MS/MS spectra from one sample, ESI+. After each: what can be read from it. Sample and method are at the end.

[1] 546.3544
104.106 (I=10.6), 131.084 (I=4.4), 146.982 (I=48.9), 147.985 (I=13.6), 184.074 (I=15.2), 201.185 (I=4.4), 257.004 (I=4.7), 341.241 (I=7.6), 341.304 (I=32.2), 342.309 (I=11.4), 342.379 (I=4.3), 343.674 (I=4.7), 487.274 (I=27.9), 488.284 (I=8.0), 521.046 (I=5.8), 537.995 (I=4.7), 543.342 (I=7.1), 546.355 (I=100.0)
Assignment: [M+Na]+ of PC O-18:0, C26H54NO7P. Another ion of the same compound would help confirm this. (p = 0.90). Observed at 479 s.
Peak formulas, by exact mass: 546.355 C26H54NNaO7P+ precursor | 341.304 C21H41O3+ | 201.185 C12H25O2+ | 146.982 C2H5NaO4P+ | 131.084 C10H11+ | 104.106 C5H14NO+

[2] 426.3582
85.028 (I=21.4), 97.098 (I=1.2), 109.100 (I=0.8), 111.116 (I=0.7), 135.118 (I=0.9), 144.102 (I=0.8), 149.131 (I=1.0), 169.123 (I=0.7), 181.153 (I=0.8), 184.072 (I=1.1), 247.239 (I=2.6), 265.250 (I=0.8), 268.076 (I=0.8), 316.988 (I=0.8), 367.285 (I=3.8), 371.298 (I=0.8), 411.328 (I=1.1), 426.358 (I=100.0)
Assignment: Level 3: CAR 18:1 | C25H47NO4 | [M+H]+. Observed at 472 s.
Peak formulas, by exact mass: 426.358 C25H48NO4+ precursor | 367.285 C22H39O4+ | 85.028 C4H5O2+

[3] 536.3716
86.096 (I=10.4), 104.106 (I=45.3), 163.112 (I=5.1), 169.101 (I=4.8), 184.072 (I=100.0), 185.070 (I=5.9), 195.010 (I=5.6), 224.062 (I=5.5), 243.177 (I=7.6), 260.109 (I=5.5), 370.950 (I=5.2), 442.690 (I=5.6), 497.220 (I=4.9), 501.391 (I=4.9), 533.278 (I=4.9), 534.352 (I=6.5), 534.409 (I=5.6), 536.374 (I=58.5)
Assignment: Fragments are those of a lysophosphatidylcholine. Mass fits LPC 19:1, C27H54NO7P, as [M+H]+. Observed at 477 s.
Peak formulas, by exact mass: 536.374 C27H55NO7P+ precursor | 184.072 C9H12O4+• | 169.101 C13H13+ | 163.112 C11H15O+ | 104.106 C5H14NO+ | 86.096 C5H12N+

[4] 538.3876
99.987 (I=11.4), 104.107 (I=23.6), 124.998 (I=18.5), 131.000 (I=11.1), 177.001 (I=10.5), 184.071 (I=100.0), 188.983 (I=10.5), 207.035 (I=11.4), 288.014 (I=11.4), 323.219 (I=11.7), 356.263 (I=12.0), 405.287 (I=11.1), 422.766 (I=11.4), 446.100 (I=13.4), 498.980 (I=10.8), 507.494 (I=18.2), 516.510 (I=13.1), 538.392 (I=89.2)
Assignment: [M+H]+ of LPC 19:0, C27H56NO7P (rule-based lipid annotation). Branching and the place of the chain on the backbone are not determined. Observed at 511 s.
Peak formulas, by exact mass: 104.107 C5H14NO+

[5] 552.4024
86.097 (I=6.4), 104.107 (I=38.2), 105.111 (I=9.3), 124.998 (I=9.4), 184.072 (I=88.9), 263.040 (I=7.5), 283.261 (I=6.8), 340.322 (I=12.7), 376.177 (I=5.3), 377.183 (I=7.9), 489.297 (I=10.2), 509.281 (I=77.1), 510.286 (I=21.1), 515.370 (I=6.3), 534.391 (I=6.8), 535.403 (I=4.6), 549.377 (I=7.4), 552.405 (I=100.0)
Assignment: lysophosphatidylcholine; LPC 20:0; C28H58NO7P; [M+H]+. Observed at 548 s.
Peak formulas, by exact mass: 552.405 C28H59NO7P+ precursor | 534.391 C28H57NO6P+ | 184.072 C5H15NO4P+ | 104.107 C5H14NO+ | 86.097 C5H12N+

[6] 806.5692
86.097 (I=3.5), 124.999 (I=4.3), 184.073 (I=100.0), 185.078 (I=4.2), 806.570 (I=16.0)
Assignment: phosphatidylcholine; PC 38:6; C46H80NO8P; [M+H]+. Observed at 564 s.
Peak formulas, by exact mass: 806.570 C46H81NO8P+ precursor | 184.073 C5H15NO4P+ | 124.999 C2H6O4P+

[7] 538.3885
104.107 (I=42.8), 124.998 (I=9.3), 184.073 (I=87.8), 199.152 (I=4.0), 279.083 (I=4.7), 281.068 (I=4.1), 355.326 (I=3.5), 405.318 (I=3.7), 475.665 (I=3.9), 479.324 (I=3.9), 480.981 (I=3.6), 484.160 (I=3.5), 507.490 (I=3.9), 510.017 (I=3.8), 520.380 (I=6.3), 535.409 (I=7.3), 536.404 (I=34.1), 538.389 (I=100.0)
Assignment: Level 3: LPC 19:0 | C27H56NO7P | [M+H]+. Observed at 520 s.
Peak formulas, by exact mass: 538.389 C27H57NO7P+ precursor | 184.073 C5H15NO4P+ | 104.107 C5H14NO+

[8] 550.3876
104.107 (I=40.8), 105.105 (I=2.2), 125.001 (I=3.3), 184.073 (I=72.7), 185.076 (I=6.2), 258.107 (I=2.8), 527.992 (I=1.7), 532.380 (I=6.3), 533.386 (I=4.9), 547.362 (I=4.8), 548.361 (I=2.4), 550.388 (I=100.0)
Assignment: LPC 20:1, C28H56NO7P, [M+H]+; lysophosphatidylcholine by its class-specific fragments. The chain is known only by its carbons and double bonds. Observed at 504 s.
Peak formulas, by exact mass: 550.388 C28H57NO7P+ precursor | 184.073 C5H15NO4P+ | 104.107 C5H14NO+

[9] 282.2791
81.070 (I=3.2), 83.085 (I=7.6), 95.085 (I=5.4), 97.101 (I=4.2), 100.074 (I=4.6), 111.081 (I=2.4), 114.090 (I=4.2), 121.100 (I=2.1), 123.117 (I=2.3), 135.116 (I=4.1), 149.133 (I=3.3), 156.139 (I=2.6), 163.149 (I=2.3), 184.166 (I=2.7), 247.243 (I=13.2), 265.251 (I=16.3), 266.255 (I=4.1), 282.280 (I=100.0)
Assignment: Likely formula C18H35NO ([M+H]+, ion C18H36NO+). (p = 0.95). Observed at 565 s.
Peak formulas, by exact mass: 282.280 C18H36NO+ precursor | 265.251 C18H33O+ | 149.133 C11H17+ | 135.116 C10H15+ | 123.117 C9H15+ | 114.090 C6H12NO+ | 111.081 C7H11O+ | 97.101 C7H13+ | 95.085 C7H11+ | 83.085 C6H11+ | 81.070 C6H9+

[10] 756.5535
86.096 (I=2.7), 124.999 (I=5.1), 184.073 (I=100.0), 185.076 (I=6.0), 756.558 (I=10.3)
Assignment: Likely formula C42H78NO8P ([M+H]+, ion C42H79NO8P+). Likely class: Glycerophospholipids. (p = 0.98). Observed at 537 s.
Peak formulas, by exact mass: 756.558 C42H79NO8P+ precursor | 184.073 C5H15NO4P+ | 124.999 C2H6O4P+

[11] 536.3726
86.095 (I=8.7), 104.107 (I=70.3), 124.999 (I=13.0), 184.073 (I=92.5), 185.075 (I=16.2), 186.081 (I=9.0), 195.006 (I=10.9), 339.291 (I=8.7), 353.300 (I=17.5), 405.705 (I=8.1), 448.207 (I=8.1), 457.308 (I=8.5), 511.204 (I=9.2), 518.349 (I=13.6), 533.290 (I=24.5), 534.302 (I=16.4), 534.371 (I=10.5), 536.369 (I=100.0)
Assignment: [M+H]+ of LPC 19:1, C27H54NO7P (rule-based lipid annotation). Observed at 478 s.
Peak formulas, by exact mass: 536.369 C27H55NO7P+ precursor | 457.308 C25H46O5P+ | 184.073 C5H15NO4P+ | 124.999 C2H6O4P+ | 104.107 C5H14NO+ | 86.095 C5H12N+

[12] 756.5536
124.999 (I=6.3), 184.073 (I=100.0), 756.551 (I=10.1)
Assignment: Fragments are those of a phosphatidylcholine. Mass fits PC 34:3, C42H78NO8P, as [M+H]+. Observed at 529 s.
Peak formulas, by exact mass: 756.551 C42H79NO8P+ precursor | 184.073 C5H15NO4P+ | 124.999 C2H6O4P+

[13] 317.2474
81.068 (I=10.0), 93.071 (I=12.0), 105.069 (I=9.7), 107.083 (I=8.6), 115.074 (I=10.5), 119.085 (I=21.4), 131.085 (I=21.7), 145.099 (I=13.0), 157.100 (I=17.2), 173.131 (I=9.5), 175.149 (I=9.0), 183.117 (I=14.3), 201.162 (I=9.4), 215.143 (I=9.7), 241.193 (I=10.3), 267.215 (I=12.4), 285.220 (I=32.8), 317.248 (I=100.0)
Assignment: Ion formula C21H33O2+; adduct and structure open. (p = 1.00). Observed at 535 s.
Peak formulas, by exact mass: 317.248 C21H33O2+ precursor | 285.220 C20H29O+ | 215.143 C15H19O+ | 201.162 C15H21+ | 175.149 C13H19+ | 173.131 C13H17+ | 157.100 C12H13+ | 131.085 C10H11+ | 119.085 C9H11+ | 105.069 C8H9+ | 93.071 C7H9+

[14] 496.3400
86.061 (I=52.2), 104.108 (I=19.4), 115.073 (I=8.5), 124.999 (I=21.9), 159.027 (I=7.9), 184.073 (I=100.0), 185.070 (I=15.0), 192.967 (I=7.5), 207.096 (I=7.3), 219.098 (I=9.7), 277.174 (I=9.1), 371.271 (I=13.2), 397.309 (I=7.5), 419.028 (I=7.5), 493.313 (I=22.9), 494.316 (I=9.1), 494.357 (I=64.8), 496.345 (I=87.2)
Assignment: lysophosphatidylcholine; LPC 16:0; C24H50NO7P; [M+H]+. The spectrum gives chain length, not branching or attachment site. Observed at 475 s.
Peak formulas, by exact mass: 371.271 C21H40O3P+ | 184.073 C5H15NO4P+ | 124.999 C2H6O4P+

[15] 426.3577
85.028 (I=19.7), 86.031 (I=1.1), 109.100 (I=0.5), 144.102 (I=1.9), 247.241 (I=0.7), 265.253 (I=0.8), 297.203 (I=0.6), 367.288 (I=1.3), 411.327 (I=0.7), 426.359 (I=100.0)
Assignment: Ion formula C25H48NO4+; adduct and structure open. Likely class: Fatty Acyls. (p = 1.00). Observed at 473 s.
Peak formulas, by exact mass: 426.359 C25H48NO4+ precursor | 265.253 C18H33O+ | 144.102 C7H14NO2+ | 85.028 C4H5O2+

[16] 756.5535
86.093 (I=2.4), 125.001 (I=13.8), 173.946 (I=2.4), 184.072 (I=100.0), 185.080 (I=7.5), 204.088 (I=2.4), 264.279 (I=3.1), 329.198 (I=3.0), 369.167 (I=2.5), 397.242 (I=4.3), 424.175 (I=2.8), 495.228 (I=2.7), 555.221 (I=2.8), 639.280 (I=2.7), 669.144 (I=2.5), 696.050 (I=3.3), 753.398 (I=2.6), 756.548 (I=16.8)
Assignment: PC 34:3, C42H78NO8P, [M+H]+; phosphatidylcholine by its class-specific fragments. Observed at 489 s.
Peak formulas, by exact mass: 756.548 C42H79NO8P+ precursor | 185.080 C9H13O4+ | 184.072 C5H15NO4P+

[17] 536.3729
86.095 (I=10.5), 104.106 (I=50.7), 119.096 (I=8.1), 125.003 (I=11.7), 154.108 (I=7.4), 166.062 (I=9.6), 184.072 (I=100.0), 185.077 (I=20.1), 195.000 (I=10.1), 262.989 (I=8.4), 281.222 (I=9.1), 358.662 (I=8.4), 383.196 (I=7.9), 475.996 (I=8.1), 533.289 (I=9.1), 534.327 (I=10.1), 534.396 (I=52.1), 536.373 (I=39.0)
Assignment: Level 3: LPC 19:1 | C27H54NO7P | [M+H]+. The chain is known only by its carbons and double bonds. Observed at 479 s.
Peak formulas, by exact mass: 536.373 C27H55NO7P+ precursor | 184.072 C5H15NO4P+ | 166.062 C5H13NO3P+ | 104.106 C5H14NO+

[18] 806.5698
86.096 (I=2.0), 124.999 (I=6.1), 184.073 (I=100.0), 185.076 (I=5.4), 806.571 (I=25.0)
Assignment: Lipid: PC 38:6 (C46H80NO8P, [M+H]+). Only the total of carbons and double bonds is known. Observed at 529 s.
Peak formulas, by exact mass: 806.571 C46H81NO8P+ precursor | 184.073 C5H15NO4P+ | 124.999 C2H6O4P+

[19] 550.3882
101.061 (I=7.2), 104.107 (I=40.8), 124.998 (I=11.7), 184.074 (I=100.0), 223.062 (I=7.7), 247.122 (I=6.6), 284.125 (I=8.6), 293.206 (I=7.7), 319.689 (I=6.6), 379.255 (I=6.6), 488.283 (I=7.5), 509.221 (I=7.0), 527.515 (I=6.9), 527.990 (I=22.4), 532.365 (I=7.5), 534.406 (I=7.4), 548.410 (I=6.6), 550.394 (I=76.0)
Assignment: Level 3: LPC 20:1 | C28H56NO7P | [M+H]+. The chain is known only by its carbons and double bonds. Observed at 507 s.
Peak formulas, by exact mass: 284.125 C10H23NO6P+ | 184.074 C5H15NO4P+ | 104.107 C5H14NO+

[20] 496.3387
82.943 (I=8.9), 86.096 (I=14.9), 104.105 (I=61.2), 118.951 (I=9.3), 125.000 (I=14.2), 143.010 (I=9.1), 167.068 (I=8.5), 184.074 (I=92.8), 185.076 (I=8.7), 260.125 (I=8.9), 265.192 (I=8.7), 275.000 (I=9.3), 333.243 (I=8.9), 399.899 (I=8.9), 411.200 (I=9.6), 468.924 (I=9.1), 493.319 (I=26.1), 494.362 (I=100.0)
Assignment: [M+H]+ of LPC 16:0, C24H50NO7P (rule-based lipid annotation). Observed at 474 s.
Peak formulas, by exact mass: 265.192 C13H30O3P+ | 260.125 C8H23NO6P+ | 184.074 C12H10NO+ | 143.010 C2H8O5P+ | 125.000 C2H6O4P+ | 86.096 C5H12N+

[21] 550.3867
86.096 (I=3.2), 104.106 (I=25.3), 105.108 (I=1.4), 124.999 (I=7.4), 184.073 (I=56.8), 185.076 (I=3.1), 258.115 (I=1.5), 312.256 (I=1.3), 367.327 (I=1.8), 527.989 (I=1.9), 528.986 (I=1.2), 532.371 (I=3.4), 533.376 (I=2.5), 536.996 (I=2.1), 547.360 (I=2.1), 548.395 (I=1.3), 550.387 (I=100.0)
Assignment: Fragments are those of a lysophosphatidylcholine. Mass fits LPC 20:1, C28H56NO7P, as [M+H]+. The chain is known only by its carbons and double bonds. Observed at 503 s.
Peak formulas, by exact mass: 550.387 C28H57NO7P+ precursor | 184.073 C5H15NO4P+ | 124.999 C2H6O4P+ | 104.106 C5H14NO+ | 86.096 C5H12N+

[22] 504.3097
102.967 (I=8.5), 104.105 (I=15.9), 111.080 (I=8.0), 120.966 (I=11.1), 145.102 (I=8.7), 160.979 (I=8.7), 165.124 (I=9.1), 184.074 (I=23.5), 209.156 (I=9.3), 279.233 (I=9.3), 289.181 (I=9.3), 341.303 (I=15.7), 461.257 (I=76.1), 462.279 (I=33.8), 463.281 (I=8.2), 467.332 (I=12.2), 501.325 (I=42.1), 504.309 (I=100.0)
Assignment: Lipid: LPC 17:3 (C25H46NO7P, [M+H]+). Observed at 485 s.
Peak formulas, by exact mass: 504.309 C25H47NO7P+ precursor | 341.303 C21H41O3+ | 184.074 C5H15NO4P+ | 111.080 C7H11O+

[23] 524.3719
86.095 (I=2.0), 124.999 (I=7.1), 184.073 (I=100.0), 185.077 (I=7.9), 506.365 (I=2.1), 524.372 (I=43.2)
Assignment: Ion formula C26H55NO7P+; adduct and structure open. Likely class: Glycerophospholipids. (p = 1.00). Observed at 479 s.
Peak formulas, by exact mass: 524.372 C26H55NO7P+ precursor | 184.073 C5H15NO4P+ | 124.999 C2H6O4P+

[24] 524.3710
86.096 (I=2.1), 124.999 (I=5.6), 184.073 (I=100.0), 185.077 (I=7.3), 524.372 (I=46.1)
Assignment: Ion formula C26H55NO7P+; adduct and structure open. (p = 1.00). Observed at 482 s.
Peak formulas, by exact mass: 524.372 C26H55NO7P+ precursor | 184.073 C5H15NO4P+ | 124.999 C2H6O4P+

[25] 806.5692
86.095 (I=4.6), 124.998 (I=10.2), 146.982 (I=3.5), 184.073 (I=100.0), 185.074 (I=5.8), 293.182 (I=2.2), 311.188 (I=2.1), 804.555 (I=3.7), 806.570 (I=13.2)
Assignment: Likely formula C46H80NO8P ([M+H]+, ion C46H81NO8P+). (p = 0.92). Observed at 557 s.
Peak formulas, by exact mass: 806.570 C46H81NO8P+ precursor | 184.073 C5H15NO4P+ | 86.095 C5H12N+

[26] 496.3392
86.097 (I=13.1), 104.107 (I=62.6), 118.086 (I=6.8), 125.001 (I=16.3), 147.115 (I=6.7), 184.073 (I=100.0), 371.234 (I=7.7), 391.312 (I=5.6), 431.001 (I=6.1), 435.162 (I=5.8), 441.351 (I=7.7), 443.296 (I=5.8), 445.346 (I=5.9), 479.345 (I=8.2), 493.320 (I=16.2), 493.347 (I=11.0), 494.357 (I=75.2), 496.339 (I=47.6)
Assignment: Fragments are those of a lysophosphatidylcholine. Mass fits LPC 16:0, C24H50NO7P, as [M+H]+. The spectrum gives chain length, not branching or attachment site. Observed at 473 s.
Peak formulas, by exact mass: 496.339 C24H51NO7P+ precursor | 184.073 C5H15NO4P+ | 118.086 C5H12NO2+ | 104.107 C5H14NO+ | 86.097 C5H12N+

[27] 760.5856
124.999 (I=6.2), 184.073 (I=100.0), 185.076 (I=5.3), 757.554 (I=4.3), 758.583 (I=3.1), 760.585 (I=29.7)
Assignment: Level 3: PC 34:1 | C42H82NO8P | [M+H]+. Observed at 542 s.
Peak formulas, by exact mass: 760.585 C42H83NO8P+ precursor | 184.073 C5H15NO4P+ | 124.999 C2H6O4P+

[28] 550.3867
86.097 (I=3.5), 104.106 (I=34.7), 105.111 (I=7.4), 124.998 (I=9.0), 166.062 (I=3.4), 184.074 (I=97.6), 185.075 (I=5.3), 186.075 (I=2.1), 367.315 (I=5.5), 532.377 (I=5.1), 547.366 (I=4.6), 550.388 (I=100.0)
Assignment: [M+H]+ of LPC 20:1, C28H56NO7P (rule-based lipid annotation). Double-bond position and branching are not determined. Observed at 502 s.
Peak formulas, by exact mass: 550.388 C28H57NO7P+ precursor | 184.074 C5H15NO4P+ | 104.106 C5H14NO+

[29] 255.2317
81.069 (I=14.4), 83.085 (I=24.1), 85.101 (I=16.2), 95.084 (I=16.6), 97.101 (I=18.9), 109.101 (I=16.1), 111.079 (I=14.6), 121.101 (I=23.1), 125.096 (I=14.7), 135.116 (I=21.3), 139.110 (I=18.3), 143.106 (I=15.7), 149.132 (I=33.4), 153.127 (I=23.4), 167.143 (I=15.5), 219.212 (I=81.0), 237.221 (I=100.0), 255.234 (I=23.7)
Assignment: Ion formula C16H31O2+; adduct and structure open. (p = 1.00). Observed at 557 s.
Peak formulas, by exact mass: 255.234 C16H31O2+ precursor | 237.221 C16H29O+ | 167.143 C11H19O+ | 153.127 C10H17O+ | 143.106 C8H15O2+ | 135.116 C10H15+ | 125.096 C8H13O+ | 121.101 C9H13+ | 109.101 C8H13+ | 97.101 C7H13+ | 85.101 C6H13+ | 83.085 C6H11+ | 81.069 C6H9+

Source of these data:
Source: Homo sapiens
Instrument: maXis 4G
Preparation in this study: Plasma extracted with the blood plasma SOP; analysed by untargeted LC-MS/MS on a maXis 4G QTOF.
Material: blood plasma
Clinical group: liver cirrhosis
Data set: Nobel twin study blood plasma
Repository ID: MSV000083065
